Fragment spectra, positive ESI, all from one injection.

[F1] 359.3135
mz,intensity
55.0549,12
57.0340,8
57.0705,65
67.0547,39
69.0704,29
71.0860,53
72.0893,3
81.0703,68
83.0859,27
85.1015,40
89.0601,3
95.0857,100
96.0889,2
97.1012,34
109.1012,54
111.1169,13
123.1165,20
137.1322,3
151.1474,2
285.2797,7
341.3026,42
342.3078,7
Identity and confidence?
MG 18:0, C21H42O4, [M+H]+ (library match). Branching and the place of the chain on the backbone are not determined. Observed at 743 s.
Fragment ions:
  m/z 55.0549 C4H7+
  m/z 57.0340 C3H5O+
  m/z 57.0705 C4H9+
  m/z 67.0547 C5H7+
  m/z 69.0704 C5H9+
  m/z 71.0860 C5H11+
  m/z 81.0703 C6H9+
  m/z 83.0859 C6H11+
  m/z 85.1015 C6H13+
  m/z 95.0857 C7H11+
  m/z 97.1012 C7H13+
  m/z 109.1012 C8H13+
  m/z 111.1169 C8H15+
  m/z 123.1165 C9H15+
  m/z 137.1322 C10H17+
  m/z 151.1474 C11H19+
  m/z 285.2797 C18H37O2+ (loss of C3H6O2)
  m/z 341.3026 C21H41O3+ (loss of H2O)

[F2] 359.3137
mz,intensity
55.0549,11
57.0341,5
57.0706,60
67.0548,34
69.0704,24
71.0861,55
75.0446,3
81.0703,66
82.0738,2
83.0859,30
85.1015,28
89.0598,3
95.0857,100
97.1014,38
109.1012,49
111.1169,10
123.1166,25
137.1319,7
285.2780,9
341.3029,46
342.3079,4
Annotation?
Lipid MG 18:0 (C21H42O4, [M+H]+), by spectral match. The spectrum gives chain length, not branching or attachment site. Observed at 754 s.
Fragment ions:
  m/z 55.0549 C4H7+
  m/z 57.0341 C3H5O+
  m/z 57.0706 C4H9+
  m/z 67.0548 C5H7+
  m/z 69.0704 C5H9+
  m/z 71.0861 C5H11+
  m/z 75.0446 C3H7O2+
  m/z 81.0703 C6H9+
  m/z 83.0859 C6H11+
  m/z 85.1015 C6H13+
  m/z 95.0857 C7H11+
  m/z 97.1014 C7H13+
  m/z 109.1012 C8H13+
  m/z 111.1169 C8H15+
  m/z 123.1166 C9H15+
  m/z 137.1319 C10H17+
  m/z 285.2780 C18H37O2+ (loss of C3H6O2)
  m/z 341.3029 C21H41O3+ (loss of H2O)

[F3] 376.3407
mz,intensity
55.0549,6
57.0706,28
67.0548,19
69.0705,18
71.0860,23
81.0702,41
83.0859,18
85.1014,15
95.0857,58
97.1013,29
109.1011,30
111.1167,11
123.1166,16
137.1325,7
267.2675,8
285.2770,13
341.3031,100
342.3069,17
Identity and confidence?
Level 3: C21H42O4 | [M+NH4]+ | MG 18:0 or isomer. Observed at 754 s.
Fragment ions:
  m/z 71.0860 C5H11+
  m/z 81.0702 C6H9+
  m/z 83.0859 C6H11+
  m/z 85.1014 C6H13+
  m/z 95.0857 C7H11+
  m/z 97.1013 C7H13+
  m/z 109.1011 C8H13+
  m/z 111.1167 C8H15+
  m/z 123.1166 C9H15+
  m/z 137.1325 C10H17+
  m/z 267.2675 C18H35O+
  m/z 285.2770 C18H37O2+ (loss of C3H9NO2)
  m/z 341.3031 C21H41O3+ (loss of H2O + NH3)

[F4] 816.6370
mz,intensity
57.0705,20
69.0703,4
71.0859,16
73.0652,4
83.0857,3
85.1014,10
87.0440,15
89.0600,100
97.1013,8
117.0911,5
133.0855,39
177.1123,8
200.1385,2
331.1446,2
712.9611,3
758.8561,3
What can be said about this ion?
C42H90NO13+; most likely C42H86O13 as [M+NH4]+. No structure assigned. Observed at 760 s.
Structure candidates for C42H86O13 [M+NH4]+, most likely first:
  CCCCCCCCCCCCCCCCCCOCCOCCOCCOCCOCCOCCOCCOCCOCCOCCOCCOCCO 49%
  something else 51%
Fragment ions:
  m/z 57.0705 C4H9+
  m/z 69.0703 C5H9+
  m/z 71.0859 C5H11+
  m/z 73.0652 C4H9O+
  m/z 85.1014 C6H13+
  m/z 87.0440 C4H7O2+
  m/z 89.0600 C4H9O2+
  m/z 97.1013 C7H13+
  m/z 117.0911 C6H13O2+
  m/z 133.0855 C6H13O3+
  m/z 177.1123 C8H17O4+

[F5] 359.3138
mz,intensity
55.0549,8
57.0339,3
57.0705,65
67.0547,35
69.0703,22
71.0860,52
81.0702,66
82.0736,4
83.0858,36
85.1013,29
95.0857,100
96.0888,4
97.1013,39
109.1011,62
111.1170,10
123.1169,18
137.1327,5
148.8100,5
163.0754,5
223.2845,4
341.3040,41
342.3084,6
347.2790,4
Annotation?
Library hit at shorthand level: MG 18:0 | C21H42O4 | [M+H]+. Branching and the place of the chain on the backbone are not determined. Observed at 764 s.
Fragment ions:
  m/z 55.0549 C4H7+
  m/z 57.0339 C3H5O+
  m/z 57.0705 C4H9+
  m/z 67.0547 C5H7+
  m/z 69.0703 C5H9+
  m/z 71.0860 C5H11+
  m/z 81.0702 C6H9+
  m/z 83.0858 C6H11+
  m/z 85.1013 C6H13+
  m/z 95.0857 C7H11+
  m/z 97.1013 C7H13+
  m/z 109.1011 C8H13+
  m/z 111.1170 C8H15+
  m/z 123.1169 C9H15+
  m/z 137.1327 C10H17+
  m/z 341.3040 C21H41O3+ (loss of H2O)

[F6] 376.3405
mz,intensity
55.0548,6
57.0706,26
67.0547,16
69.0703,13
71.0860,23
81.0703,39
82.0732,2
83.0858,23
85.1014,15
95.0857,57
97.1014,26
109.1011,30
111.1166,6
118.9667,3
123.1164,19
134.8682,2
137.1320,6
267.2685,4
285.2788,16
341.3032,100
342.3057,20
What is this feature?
Tentative: MG 18:0 (C21H42O4, [M+NH4]+). Observed at 765 s.
Fragment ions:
  m/z 71.0860 C5H11+
  m/z 81.0703 C6H9+
  m/z 83.0858 C6H11+
  m/z 85.1014 C6H13+
  m/z 95.0857 C7H11+
  m/z 97.1014 C7H13+
  m/z 109.1011 C8H13+
  m/z 111.1166 C8H15+
  m/z 123.1164 C9H15+
  m/z 137.1320 C10H17+
  m/z 267.2685 C18H35O+
  m/z 285.2788 C18H37O2+ (loss of C3H9NO2)
  m/z 341.3032 C21H41O3+ (loss of H2O + NH3)

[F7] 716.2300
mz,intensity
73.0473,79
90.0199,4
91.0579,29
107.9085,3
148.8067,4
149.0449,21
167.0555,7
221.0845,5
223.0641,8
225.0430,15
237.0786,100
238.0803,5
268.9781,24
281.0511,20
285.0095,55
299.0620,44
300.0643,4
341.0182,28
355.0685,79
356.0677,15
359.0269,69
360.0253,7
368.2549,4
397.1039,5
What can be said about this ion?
Unknown. Observed at 770 s.

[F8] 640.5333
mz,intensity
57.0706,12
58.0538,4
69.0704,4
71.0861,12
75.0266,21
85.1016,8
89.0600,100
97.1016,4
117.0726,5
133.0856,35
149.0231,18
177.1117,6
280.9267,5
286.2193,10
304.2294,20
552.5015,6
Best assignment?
The ion is C34H74NO9+. Class: Organooxygen compounds. Observed at 775 s.
Fragment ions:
  m/z 57.0706 C4H9+
  m/z 69.0704 C5H9+
  m/z 71.0861 C5H11+
  m/z 85.1016 C6H13+
  m/z 97.1016 C7H13+
  m/z 149.0231 C8H5O3+
  m/z 286.2193 C19H28NO+
  m/z 304.2294 C19H30NO2+

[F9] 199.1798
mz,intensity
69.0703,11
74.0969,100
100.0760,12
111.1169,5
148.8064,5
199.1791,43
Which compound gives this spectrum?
C11H23N2O+; most likely C11H22N2O as [M+H]+. No structure assigned. Class: Organic carbonic acids and derivatives. Observed at 806 s.
Structure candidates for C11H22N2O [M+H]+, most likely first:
  3-cyclohexyl-1,1-diethylurea, CCN(CC)C(=O)NC1CCCCC1 22%
  something else 78%
Fragment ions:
  m/z 69.0703 C5H9+
  m/z 74.0969 C4H12N+
  m/z 100.0760 C5H10NO+ (loss of C6H13N)
  m/z 111.1169 C8H15+ (loss of C3H8N2O)
  m/z 199.1791 precursor

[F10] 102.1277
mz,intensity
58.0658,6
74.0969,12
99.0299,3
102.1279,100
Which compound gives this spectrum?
C6H16N+; most likely C6H15N as [M+H]+. No structure assigned. Observed at 815 s.
Structure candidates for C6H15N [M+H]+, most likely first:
  Triethylamine, CCN(CC)CC 41%
  hexylamine, CCCCCCN 27%
  something else 32%
Fragment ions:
  m/z 58.0658 C3H8N+ (loss of C3H8)
  m/z 74.0969 C4H12N+ (loss of C2H4)
  m/z 102.1279 precursor

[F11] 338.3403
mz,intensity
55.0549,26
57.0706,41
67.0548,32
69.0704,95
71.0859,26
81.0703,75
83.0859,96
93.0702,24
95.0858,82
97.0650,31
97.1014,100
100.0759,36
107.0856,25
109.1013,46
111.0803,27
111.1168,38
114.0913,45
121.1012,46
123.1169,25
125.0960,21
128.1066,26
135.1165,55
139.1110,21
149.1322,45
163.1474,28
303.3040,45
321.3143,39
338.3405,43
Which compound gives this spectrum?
The ion is C22H44NO+. Possibly formed in the source. Observed at 820 s.
Fragment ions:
  m/z 55.0549 C4H7+
  m/z 57.0706 C4H9+
  m/z 67.0548 C5H7+
  m/z 69.0704 C5H9+
  m/z 71.0859 C5H11+
  m/z 81.0703 C6H9+
  m/z 83.0859 C6H11+
  m/z 93.0702 C7H9+
  m/z 95.0858 C7H11+
  m/z 97.0650 C6H9O+
  m/z 97.1014 C7H13+
  m/z 100.0759 C5H10NO+
  m/z 107.0856 C8H11+
  m/z 109.1013 C8H13+
  m/z 111.0803 C7H11O+
  m/z 111.1168 C8H15+
  m/z 114.0913 C6H12NO+
  m/z 121.1012 C9H13+
  m/z 123.1169 C9H15+
  m/z 125.0960 C8H13O+
  m/z 128.1066 C7H14NO+
  m/z 135.1165 C10H15+
  m/z 139.1110 C9H15O+
  m/z 149.1322 C11H17+
  m/z 163.1474 C12H19+
  m/z 303.3040 C22H39+ (loss of H2O + NH3)
  m/z 321.3143 C22H41O+ (loss of NH3)
  m/z 338.3405 precursor

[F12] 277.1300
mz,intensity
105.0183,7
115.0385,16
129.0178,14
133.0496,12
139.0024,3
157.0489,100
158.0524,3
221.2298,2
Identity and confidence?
Putatively Triethyl citrate (C12H20O7, [M+H]+): CCOC(=O)CC(O)(CC(=O)OCC)C(=O)OCC Isomers are not excluded. Observed at 832 s.
Fragment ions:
  m/z 105.0183 C3H5O4+
  m/z 115.0385 C5H7O3+
  m/z 129.0178 C5H5O4+
  m/z 133.0496 C5H9O4+
  m/z 157.0489 C7H9O4+

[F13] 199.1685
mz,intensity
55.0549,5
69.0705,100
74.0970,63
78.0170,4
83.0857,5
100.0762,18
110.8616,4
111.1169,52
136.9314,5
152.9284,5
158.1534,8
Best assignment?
C12H23O2+; most likely C12H22O2 as [M+H]+. No structure assigned. Observed at 839 s.
Fragment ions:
  m/z 55.0549 C4H7+
  m/z 69.0705 C5H9+
  m/z 83.0857 C6H11+
  m/z 111.1169 C8H15+ (loss of C4H8O2)

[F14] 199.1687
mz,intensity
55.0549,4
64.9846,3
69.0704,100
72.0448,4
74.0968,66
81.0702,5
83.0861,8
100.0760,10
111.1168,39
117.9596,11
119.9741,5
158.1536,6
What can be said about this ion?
C12H23O2+; most likely C12H22O2 as [M+H]+. No structure assigned. Observed at 850 s.
Fragment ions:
  m/z 55.0549 C4H7+
  m/z 69.0704 C5H9+
  m/z 81.0702 C6H9+
  m/z 83.0861 C6H11+
  m/z 111.1168 C8H15+ (loss of C4H8O2)

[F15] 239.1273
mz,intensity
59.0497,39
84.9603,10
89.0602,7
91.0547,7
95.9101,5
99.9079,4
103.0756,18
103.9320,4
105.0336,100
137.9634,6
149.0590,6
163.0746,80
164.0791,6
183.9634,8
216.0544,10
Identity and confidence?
C13H19O4+; most likely C13H18O4 as [M+H]+. No structure assigned. Observed at 859 s.
Structure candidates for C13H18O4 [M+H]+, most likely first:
  2-[2-(2-methoxyethoxy)ethoxy]-1-phenylethanone, COCCOCCOCC(=O)c1ccccc1 14%
  1-(2-hydroxypropoxy)propan-2-yl benzoate, CC(O)COCC(C)OC(=O)c1ccccc1 9%
  something else 77%
Fragment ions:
  m/z 59.0497 C3H7O+
  m/z 89.0602 C4H9O2+
  m/z 91.0547 C7H7+
  m/z 103.0756 C5H11O2+
  m/z 105.0336 C7H5O+
  m/z 149.0590 C9H9O2+ (loss of C4H10O2)
  m/z 163.0746 C10H11O2+ (loss of C3H8O2)

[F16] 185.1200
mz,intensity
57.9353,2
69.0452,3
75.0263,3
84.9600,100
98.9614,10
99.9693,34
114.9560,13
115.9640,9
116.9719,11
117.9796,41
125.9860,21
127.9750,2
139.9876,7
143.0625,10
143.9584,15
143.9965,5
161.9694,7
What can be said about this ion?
No confident match or formula. Observed at 860 s.

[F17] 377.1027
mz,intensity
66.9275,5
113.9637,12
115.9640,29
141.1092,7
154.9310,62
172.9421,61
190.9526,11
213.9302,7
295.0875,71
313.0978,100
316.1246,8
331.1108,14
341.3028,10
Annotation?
Unassigned. Observed at 860 s.

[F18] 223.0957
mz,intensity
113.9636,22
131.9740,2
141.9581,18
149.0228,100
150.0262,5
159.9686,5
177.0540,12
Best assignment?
Best structure, with high confidence: Diethyl phthalate, CCOC(=O)c1ccccc1C(=O)OCC (C12H14O4, [M+H]+). Class: Benzene and substituted derivatives. Observed at 866 s.
Structure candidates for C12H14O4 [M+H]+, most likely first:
  Diethyl phthalate, CCOC(=O)c1ccccc1C(=O)OCC 95%
  something else 5%
Fragment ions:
  m/z 149.0228 C8H5O3+ (loss of C4H10O)
  m/z 177.0540 C10H9O3+ (loss of C2H6O)

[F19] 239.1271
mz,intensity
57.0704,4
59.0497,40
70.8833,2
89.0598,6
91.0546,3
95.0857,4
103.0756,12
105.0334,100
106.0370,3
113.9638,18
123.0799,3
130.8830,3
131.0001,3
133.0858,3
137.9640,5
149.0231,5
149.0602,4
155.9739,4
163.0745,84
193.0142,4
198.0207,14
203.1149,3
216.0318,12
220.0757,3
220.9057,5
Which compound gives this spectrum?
C13H19O4+; most likely C13H18O4 as [M+H]+. No structure assigned. Observed at 870 s.
Structure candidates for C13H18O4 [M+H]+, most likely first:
  2-[2-(2-methoxyethoxy)ethoxy]-1-phenylethanone, COCCOCCOCC(=O)c1ccccc1 14%
  1-(2-hydroxypropoxy)propan-2-yl benzoate, CC(O)COCC(C)OC(=O)c1ccccc1 9%
  something else 77%
Fragment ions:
  m/z 59.0497 C3H7O+
  m/z 89.0598 C4H9O2+
  m/z 103.0756 C5H11O2+
  m/z 105.0334 C7H5O+
  m/z 149.0602 C9H9O2+ (loss of C4H10O2)
  m/z 163.0745 C10H11O2+ (loss of C3H8O2)

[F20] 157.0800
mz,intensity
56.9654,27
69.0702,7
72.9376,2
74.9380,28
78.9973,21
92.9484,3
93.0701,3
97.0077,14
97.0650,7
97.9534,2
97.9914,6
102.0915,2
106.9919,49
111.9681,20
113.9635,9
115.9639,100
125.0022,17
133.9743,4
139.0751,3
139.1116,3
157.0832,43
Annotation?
Unknown. Observed at 873 s.

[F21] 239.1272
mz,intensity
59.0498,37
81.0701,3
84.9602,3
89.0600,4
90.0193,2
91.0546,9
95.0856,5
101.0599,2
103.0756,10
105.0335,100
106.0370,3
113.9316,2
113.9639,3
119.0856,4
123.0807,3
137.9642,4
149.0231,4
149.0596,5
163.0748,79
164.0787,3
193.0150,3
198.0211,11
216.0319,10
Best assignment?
C13H19O4+; most likely C13H18O4 as [M+H]+. No structure assigned. Observed at 881 s.
Structure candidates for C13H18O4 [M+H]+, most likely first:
  2-[2-(2-methoxyethoxy)ethoxy]-1-phenylethanone, COCCOCCOCC(=O)c1ccccc1 14%
  1-(2-hydroxypropoxy)propan-2-yl benzoate, CC(O)COCC(C)OC(=O)c1ccccc1 9%
  something else 77%
Fragment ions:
  m/z 59.0498 C3H7O+
  m/z 89.0600 C4H9O2+
  m/z 91.0546 C7H7+
  m/z 95.0856 C7H11+
  m/z 103.0756 C5H11O2+
  m/z 105.0335 C7H5O+
  m/z 149.0596 C9H9O2+ (loss of C4H10O2)
  m/z 163.0748 C10H11O2+ (loss of C3H8O2)

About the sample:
Organisms in the study include: Bacteria, Fungi
Instrument: Q Exactive Plus
Material: building material coupon swab
Setting: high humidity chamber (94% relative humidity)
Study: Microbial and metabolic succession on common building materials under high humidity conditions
